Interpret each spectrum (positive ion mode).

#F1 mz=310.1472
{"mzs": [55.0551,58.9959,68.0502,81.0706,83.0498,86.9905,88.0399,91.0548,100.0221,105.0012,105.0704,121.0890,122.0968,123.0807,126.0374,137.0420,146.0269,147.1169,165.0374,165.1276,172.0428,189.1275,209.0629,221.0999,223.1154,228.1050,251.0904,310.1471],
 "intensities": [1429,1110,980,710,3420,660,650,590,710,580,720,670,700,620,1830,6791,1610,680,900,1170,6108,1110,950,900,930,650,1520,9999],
 "label": ["C4H7+","C2H3S+","C4H6N+","C6H9+","C5H7O+","C3H3OS+","C3H6NO2+","C7H7+","C4H6NS+","C3H5O2S+","C8H9+","","C8H12N+","C8H11O+","C6H8NS+","C8H9S+","C5H8NO2S+","C11H15+","C9H9OS+","C11H17O+","C7H10NO2S+","C13H17O+","C11H13O2S+","C13H17OS+ (C3H7NO2 lost)","C13H19OS+ (C3H5NO2 lost)","C11H18NO2S+ (C5H6O lost)","","C16H24NO3S+ precursor"]}
Assignment: Likely formula C16H23NO3S ([M+H]+, ion C16H24NO3S+). Likely class: Carboxylic acids and derivatives. (p = 0.85). Collision energy 27.5.

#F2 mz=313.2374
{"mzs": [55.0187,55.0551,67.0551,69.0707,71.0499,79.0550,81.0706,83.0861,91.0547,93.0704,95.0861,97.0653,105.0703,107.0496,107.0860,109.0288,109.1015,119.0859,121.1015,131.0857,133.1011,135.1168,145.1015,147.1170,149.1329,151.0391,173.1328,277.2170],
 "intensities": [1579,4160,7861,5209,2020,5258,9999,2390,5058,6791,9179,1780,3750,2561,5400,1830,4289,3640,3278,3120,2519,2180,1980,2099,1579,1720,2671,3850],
 "label": ["C3H3O+","C4H7+","C5H7+","C5H9+","C4H7O+","C6H7+","C6H9+","C6H11+","C7H7+","C7H9+","C7H11+","C6H9O+","C8H9+","C7H7O+","C8H11+","C6H5O2+","C8H13+","C9H11+","C9H13+","C10H11+","C10H13+","C10H15+","C11H13+","C11H15+","C11H17+","","","C18H29O2+ (2 H2O lost)"]}
Assignment: Ion formula C18H33O4+; adduct and structure open. Likely class: Fatty Acyls. (p = 1.00). Collision energy 27.5.

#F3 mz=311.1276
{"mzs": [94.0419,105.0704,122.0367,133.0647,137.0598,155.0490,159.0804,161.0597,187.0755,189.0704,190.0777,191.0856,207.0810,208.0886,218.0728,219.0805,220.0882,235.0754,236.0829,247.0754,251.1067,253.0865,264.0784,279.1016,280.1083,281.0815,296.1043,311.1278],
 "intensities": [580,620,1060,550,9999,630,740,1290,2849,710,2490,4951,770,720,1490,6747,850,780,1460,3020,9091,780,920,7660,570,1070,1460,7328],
 "label": ["","C8H9+","C7H6O2+•","C9H9O+","C8H9O2+","C11H7O+","C11H11O+","C10H9O2+","C12H11O2+","C15H9+","C15H10+•","C15H11+","C15H11O+","","C16H10O+•","C16H11O+ (C3H8O3 lost)","","C16H11O2+ (C3H8O2 lost)","","C17H11O2+ (C2H8O2 lost)","C17H15O2+ (C2H4O2 lost)","C16H13O3+ (C3H6O lost)","","C18H15O3+ (CH4O lost)","","C17H13O4+ (C2H6 lost)","C18H16O4+•","C19H19O4+ precursor"]}
Assignment: Ion formula C19H19O4+; adduct and structure open. (p = 1.00). Collision energy 27.5.

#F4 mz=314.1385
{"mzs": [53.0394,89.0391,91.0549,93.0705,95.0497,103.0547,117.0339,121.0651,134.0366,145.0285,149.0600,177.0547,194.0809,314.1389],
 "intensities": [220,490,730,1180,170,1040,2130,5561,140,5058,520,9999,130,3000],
 "label": ["C4H5+","C7H5+","C7H7+ benzyl/tropylium","C7H9+","C6H7O+ from *c1ccc(O)cc1","C8H7+","C8H5O+","C8H9O+ from *CCc1ccc(O)cc1","","C9H5O2+","C9H9O2+ from *C=Cc1ccc(O)c(OC)c1","C10H9O3+ feruloyl acylium","C10H12NO3+ from *NC(=O)C=Cc1ccc(O)c(OC)c1","C18H20NO4+ precursor"]}
Assignment: [M+H]+, C18H19NO4, COc1cc(C=CC(=O)NCCc2ccc(O)cc2)ccc1O, feruloyltyramine [level 2]. Class: Benzenoids / Phenols. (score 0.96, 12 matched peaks). Collision energy 27.5.

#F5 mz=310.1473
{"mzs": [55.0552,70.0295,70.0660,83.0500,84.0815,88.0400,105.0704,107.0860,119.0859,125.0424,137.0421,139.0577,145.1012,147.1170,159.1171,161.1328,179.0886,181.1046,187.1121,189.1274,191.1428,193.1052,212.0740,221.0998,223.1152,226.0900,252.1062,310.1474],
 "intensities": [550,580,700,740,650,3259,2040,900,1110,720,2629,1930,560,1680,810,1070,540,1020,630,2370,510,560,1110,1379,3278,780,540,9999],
 "label": ["C4H7+","C3H4NO+","C4H8N+","C5H7O+","C5H10N+","C3H6NO2+","C8H9+","C8H11+","C9H11+","C7H9S+","C8H9S+","C8H11S+","C11H13+","C11H15+","C12H15+","C12H17+","C11H15S+","C11H17S+","C13H15O+","C13H17O+","C13H19O+","C12H17S+","C10H14NO2S+ (C6H10O lost)","C13H17OS+ (C3H7NO2 lost)","C13H19OS+ (C3H5NO2 lost)","C11H16NO2S+ (C5H8O lost)","C13H18NO2S+ (C3H6O lost)","C16H24NO3S+ precursor"]}
Assignment: Ion formula C16H24NO3S+; adduct and structure open. (p = 0.97). Collision energy 27.5.

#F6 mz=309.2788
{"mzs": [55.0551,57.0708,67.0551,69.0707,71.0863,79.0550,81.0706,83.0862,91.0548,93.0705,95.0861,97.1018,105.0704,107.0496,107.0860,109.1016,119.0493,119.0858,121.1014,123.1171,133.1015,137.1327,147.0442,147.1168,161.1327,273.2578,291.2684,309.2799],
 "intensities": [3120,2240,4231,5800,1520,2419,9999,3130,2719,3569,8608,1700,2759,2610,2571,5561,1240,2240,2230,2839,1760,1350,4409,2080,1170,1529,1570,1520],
 "label": ["C4H7+","C4H9+","C5H7+","C5H9+","C5H11+","C6H7+","C6H9+","C6H11+","C7H7+","C7H9+","C7H11+","C7H13+","C8H9+","C7H7O+","C8H11+","C8H13+","","C9H11+","C9H13+","C9H15+","C10H13+","C10H17+","","C11H15+","C12H17+","C20H33+ (2 H2O lost)","C20H35O+ (H2O lost)","C20H37O2+ precursor"]}
Assignment: Ion formula C20H37O2+; adduct and structure open. Likely class: Fatty Acyls. (p = 1.00). Collision energy 27.5.

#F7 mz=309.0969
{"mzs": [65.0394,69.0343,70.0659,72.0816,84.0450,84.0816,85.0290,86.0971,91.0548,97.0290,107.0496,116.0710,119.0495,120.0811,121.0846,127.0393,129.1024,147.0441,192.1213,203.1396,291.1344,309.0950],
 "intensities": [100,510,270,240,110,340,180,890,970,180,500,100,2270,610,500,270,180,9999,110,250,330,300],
 "label": ["","C4H5O+","","","","","","","C7H7+","","C7H7O+","","C8H7O+","","","","","C9H7O2+","","","","C15H17O7+ precursor"]}
Assignment: Ion formula C15H17O7+; adduct and structure open. Likely class: Cinnamic acids and derivatives. (p = 1.00). Collision energy 27.5.

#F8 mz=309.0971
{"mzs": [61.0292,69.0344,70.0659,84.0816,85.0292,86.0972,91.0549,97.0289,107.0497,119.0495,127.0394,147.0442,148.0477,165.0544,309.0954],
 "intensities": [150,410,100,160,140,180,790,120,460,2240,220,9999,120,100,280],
 "label": ["","C4H5O+","","","","","C7H7+","","C7H7O+","C8H7O+","","C9H7O2+","","","C15H17O7+ precursor"]}
Assignment: Ion formula C15H17O7+; adduct and structure open. Likely class: Cinnamic acids and derivatives. (p = 1.00). Collision energy 27.5.

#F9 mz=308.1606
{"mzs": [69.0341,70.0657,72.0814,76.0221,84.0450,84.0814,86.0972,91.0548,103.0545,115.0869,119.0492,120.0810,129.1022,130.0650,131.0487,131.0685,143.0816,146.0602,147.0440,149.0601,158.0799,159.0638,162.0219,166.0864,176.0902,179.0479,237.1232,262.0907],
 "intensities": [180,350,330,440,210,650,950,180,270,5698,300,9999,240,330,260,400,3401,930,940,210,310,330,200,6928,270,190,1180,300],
 "label": ["","","","","","C5H10N+","C5H12N+","","","C5H11N2O+","","C8H10N+","","","","","C6H11N2O2+","C9H8NO+","C9H7O2+","","","","","C9H12NO2+","","","C12H17N2O3+ (C3H5NO lost)",""]}
Assignment: Likely formula C15H21N3O4 ([M+H]+, ion C15H22N3O4+). (p = 0.97). Collision energy 27.5.

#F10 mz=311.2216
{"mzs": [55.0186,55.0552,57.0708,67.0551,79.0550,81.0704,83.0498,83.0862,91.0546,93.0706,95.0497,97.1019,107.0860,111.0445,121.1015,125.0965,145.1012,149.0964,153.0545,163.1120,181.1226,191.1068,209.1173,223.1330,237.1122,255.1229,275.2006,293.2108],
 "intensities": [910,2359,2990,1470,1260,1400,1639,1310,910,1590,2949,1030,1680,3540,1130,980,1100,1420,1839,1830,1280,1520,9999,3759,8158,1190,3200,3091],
 "label": ["C3H3O+","C4H7+","C4H9+","C5H7+","C6H7+","C6H9+","C5H7O+","C6H11+","C7H7+","C7H9+","C6H7O+","C7H13+","C8H11+","C6H7O2+","C9H13+","C8H13O+","C11H13+","C10H13O+","C8H9O3+","C11H15O+","C11H17O2+","","C12H17O3+","C13H19O3+ (C5H12O lost)","","","C18H27O2+ (2 H2O lost)",""]}
Assignment: Ion formula C18H31O4+; adduct and structure open. (p = 0.99). Collision energy 27.5.

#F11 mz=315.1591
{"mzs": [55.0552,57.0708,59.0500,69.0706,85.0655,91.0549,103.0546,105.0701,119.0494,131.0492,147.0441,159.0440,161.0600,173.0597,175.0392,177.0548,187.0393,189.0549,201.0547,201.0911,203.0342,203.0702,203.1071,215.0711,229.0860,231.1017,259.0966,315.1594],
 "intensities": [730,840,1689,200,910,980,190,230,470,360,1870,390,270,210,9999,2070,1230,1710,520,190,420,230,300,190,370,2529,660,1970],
 "label": ["C4H7+","C4H9+","C3H7O+","","C5H9O+","C7H7+","","","C8H7O+","","C9H7O2+","","","","C10H7O3+","C10H9O3+","C11H7O3+","C11H9O3+","C12H9O3+","","C11H7O4+","","","","","C14H15O3+ (C5H8O lost)","C15H15O4+ (C4H8 lost)","C19H23O4+ precursor"]}
Assignment: Likely formula C19H22O4 ([M+H]+, ion C19H23O4+). Likely class: Coumarins and derivatives. (p = 0.81). Collision energy 27.5.
Candidates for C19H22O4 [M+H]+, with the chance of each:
- CC(C)=CCc1c(OCC2OC2(C)C)ccc2ccc(=O)oc12 19%
- not listed 81%

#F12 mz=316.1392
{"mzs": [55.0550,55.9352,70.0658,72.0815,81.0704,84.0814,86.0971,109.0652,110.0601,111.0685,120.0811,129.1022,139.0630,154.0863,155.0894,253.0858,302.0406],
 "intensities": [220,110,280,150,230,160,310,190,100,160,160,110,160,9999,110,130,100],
 "label": ["","","","","","","","","","","","","","C8H12NO2+","","",""]}
Assignment: Likely formula C14H21NO7 ([M+H]+, ion C14H22NO7+). (p = 0.91). Collision energy 27.5.

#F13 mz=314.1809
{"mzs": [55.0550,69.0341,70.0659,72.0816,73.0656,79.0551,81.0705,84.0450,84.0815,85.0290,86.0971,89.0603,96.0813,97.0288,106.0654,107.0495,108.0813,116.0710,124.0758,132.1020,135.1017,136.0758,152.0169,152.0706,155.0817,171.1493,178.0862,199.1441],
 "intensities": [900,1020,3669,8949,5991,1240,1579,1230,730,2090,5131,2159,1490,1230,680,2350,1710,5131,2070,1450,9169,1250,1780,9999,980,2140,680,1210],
 "label": ["C4H7+","C4H5O+","","","C4H9O+","C6H7+","C6H9+","","","C4H5O2+","","C4H9O2+","","C5H5O2+","","C7H7O+","","","","","C6H15O3+","","","C8H10NO2+","","","",""]}
Assignment: Ion formula C12H28NO8+; adduct and structure open. Likely class: Organooxygen compounds. (p = 1.00). Collision energy 27.5.

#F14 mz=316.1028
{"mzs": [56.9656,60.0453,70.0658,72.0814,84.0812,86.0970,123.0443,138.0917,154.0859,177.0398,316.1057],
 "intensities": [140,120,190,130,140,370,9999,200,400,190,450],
 "label": ["","","","","","","C7H7O2+","","C8H12NO2+","","C13H18NO8+ precursor"]}
Assignment: Best ion formula, uncertain: C13H18NO8+. (p = 0.85). Collision energy 27.5.

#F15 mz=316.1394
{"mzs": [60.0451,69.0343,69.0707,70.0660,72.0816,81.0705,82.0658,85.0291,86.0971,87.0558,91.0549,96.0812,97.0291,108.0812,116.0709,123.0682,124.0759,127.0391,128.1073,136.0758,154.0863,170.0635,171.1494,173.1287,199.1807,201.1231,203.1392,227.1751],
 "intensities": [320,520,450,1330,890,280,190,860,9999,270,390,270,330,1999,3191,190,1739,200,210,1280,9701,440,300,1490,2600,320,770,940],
 "label": ["","C4H5O+","C5H9+","C4H8N+","C4H10N+","","","C4H5O2+","C5H12N+","","","","","C7H10N+","C5H10NO2+","","C7H10NO+","","","C8H10NO+","C8H12NO2+","","","","","","",""]}
Assignment: Ion formula C14H22NO7+; adduct and structure open. (p = 0.98). Collision energy 27.5.

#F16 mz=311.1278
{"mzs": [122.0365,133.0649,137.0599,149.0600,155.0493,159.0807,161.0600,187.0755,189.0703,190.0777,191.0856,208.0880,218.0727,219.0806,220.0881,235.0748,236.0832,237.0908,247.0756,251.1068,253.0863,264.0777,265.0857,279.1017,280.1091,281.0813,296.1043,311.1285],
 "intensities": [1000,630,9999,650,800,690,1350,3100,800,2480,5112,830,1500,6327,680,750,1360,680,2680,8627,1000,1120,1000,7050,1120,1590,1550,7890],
 "label": ["C7H6O2+•","C9H9O+","C8H9O2+","C9H9O2+","C11H7O+","C11H11O+","C10H9O2+","C12H11O2+","C15H9+","C15H10+•","C15H11+","","C16H10O+•","C16H11O+ (C3H8O3 lost)","","","C16H12O2+•","C16H13O2+ (C3H6O2 lost)","C17H11O2+ (C2H8O2 lost)","C17H15O2+ (C2H4O2 lost)","C16H13O3+ (C3H6O lost)","","","C18H15O3+ (CH4O lost)","","C17H13O4+ (C2H6 lost)","C18H16O4+•","C19H19O4+ precursor"]}
Assignment: Ion formula C19H19O4+; adduct and structure open. (p = 1.00). Collision energy 27.5.

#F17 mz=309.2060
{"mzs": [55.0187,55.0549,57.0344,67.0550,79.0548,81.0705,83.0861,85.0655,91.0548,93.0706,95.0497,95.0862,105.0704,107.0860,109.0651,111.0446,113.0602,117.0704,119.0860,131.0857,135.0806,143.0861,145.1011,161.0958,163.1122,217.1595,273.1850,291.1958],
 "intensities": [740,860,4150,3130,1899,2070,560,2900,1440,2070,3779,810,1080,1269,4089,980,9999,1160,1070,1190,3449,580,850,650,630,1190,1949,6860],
 "label": ["C3H3O+","C4H7+","C3H5O+","C5H7+","C6H7+","C6H9+","C6H11+","C5H9O+","C7H7+","C7H9+","C6H7O+","C7H11+","C8H9+","C8H11+","C7H9O+","C6H7O2+","C6H9O2+","C9H9+","C9H11+","C10H11+","C9H11O+","C11H11+","C11H13+","C11H13O+","C11H15O+","C15H21O+ (C3H8O3 lost)","C18H25O2+ (2 H2O lost)","C18H27O3+ (H2O lost)"]}
Assignment: Ion formula C18H29O4+; adduct and structure open. (p = 0.97). Collision energy 27.5.
Candidates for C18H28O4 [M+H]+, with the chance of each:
- 9-L1-PhytoP (LMFA02030005), CCC1=C(C=CC(O)CCCCCCCC(=O)O)CCC1=O 11%
- not listed 89%

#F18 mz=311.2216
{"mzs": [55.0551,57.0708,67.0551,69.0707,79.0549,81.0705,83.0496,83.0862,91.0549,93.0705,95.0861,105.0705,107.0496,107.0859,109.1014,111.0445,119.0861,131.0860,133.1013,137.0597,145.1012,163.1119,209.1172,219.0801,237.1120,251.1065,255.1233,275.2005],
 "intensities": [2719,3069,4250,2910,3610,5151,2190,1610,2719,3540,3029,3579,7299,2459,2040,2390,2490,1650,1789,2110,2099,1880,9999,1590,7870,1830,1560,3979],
 "label": ["C4H7+","C4H9+","C5H7+","C5H9+","C6H7+","C6H9+","C5H7O+","C6H11+","C7H7+","C7H9+","C7H11+","C8H9+","C7H7O+","C8H11+","C8H13+","C6H7O2+","C9H11+","C10H11+","C10H13+","C8H9O2+","C11H13+","C11H15O+","C12H17O3+","","","","","C18H27O2+ (2 H2O lost)"]}
Assignment: Ion formula C18H31O4+; adduct and structure open. (p = 0.99). Collision energy 27.5.

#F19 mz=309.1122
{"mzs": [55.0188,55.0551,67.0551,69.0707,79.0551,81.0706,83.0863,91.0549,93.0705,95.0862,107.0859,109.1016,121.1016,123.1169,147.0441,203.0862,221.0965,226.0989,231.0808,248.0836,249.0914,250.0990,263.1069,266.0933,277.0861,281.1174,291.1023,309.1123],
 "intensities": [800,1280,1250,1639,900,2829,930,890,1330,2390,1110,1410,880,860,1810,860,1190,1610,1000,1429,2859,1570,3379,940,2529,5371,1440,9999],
 "label": ["C3H3O+","C4H7+","C5H7+","C5H9+","C6H7+","C6H9+","","C7H7+","C7H9+","C7H11+","C8H11+","","","","C9H7O2+","C16H11+","C16H13O+ (C3H4O3 lost)","C15H14O2+•","C17H11O+ (C2H6O3 lost)","C17H12O2+•","C17H13O2+ (C2H4O2 lost)","C17H14O2+•","C18H15O2+ (CH2O2 lost)","","C18H13O3+ (CH4O lost)","C18H17O3+ (CO lost)","C19H15O3+ (H2O lost)","C19H17O4+ precursor"]}
Assignment: Ion formula C19H17O4+; adduct and structure open. (p = 0.99). Collision energy 27.5.

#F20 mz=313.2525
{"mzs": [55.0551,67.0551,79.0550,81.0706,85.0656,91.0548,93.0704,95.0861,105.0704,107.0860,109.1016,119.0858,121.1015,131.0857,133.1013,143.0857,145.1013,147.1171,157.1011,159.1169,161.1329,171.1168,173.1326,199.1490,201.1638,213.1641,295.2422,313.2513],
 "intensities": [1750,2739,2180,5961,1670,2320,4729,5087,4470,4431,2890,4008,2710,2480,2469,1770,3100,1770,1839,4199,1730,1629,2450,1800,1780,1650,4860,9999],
 "label": ["C4H7+","C5H7+","C6H7+","C6H9+","","C7H7+","C7H9+","C7H11+","C8H9+","C8H11+","C8H13+","C9H11+","C9H13+","C10H11+","C10H13+","C11H11+","C11H13+","C11H15+","C12H13+","C12H15+","C12H17+","C13H15+","C13H17+","C15H19+","C15H21+","C16H21+","C22H31+ (H2O lost)","C22H33O+ precursor"]}
Assignment: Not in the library, but it fragments like ergocalciferol (C=C1CCC(O)CC1=CC=C1CCCC2(C)C1CCC2C(C)C=CC(C)C(C)C) offset by -84.0939 = -C6H12. Likely C22H32O, observed as [M+H]+. The formula is firmer than the structure. Collision energy 27.5.

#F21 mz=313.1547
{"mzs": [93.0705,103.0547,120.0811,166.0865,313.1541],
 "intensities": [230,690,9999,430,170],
 "label": ["","C8H7+","C8H10N+","C9H12NO2+","C18H21N2O3+ precursor"]}
Assignment: [M+H]+ of C18H20N2O3: Phe-Phe, NC(Cc1ccccc1)C(=O)NC(Cc1ccccc1)C(=O)O, or an isomer much like it. (p = 0.96). Collision energy 27.5.
Candidates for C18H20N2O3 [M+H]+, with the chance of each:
- Phe-Phe, NC(Cc1ccccc1)C(=O)NC(Cc1ccccc1)C(=O)O 96%
- not listed 4%

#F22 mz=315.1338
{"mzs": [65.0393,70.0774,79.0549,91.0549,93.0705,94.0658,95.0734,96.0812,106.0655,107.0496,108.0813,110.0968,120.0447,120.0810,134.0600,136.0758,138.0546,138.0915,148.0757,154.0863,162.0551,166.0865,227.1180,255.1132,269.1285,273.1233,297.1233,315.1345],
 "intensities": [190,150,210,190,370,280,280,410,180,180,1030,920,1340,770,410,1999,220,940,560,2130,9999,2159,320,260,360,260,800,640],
 "label": ["","","","","","","","C6H10N+","","","C7H10N+","C7H12N+","C7H6NO+","C8H10N+","C8H8NO+","C8H10NO+","","C8H12NO+","C9H10NO+","C8H12NO2+","C9H8NO2+","C9H12NO2+","","","","","","C17H19N2O4+ precursor"]}
Assignment: Likely formula C17H18N2O4 ([M+H]+, ion C17H19N2O4+). (p = 0.86). Collision energy 27.5.

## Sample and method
Species named by the depositors: Bletilla striata
MS platform: Q Exactive
Data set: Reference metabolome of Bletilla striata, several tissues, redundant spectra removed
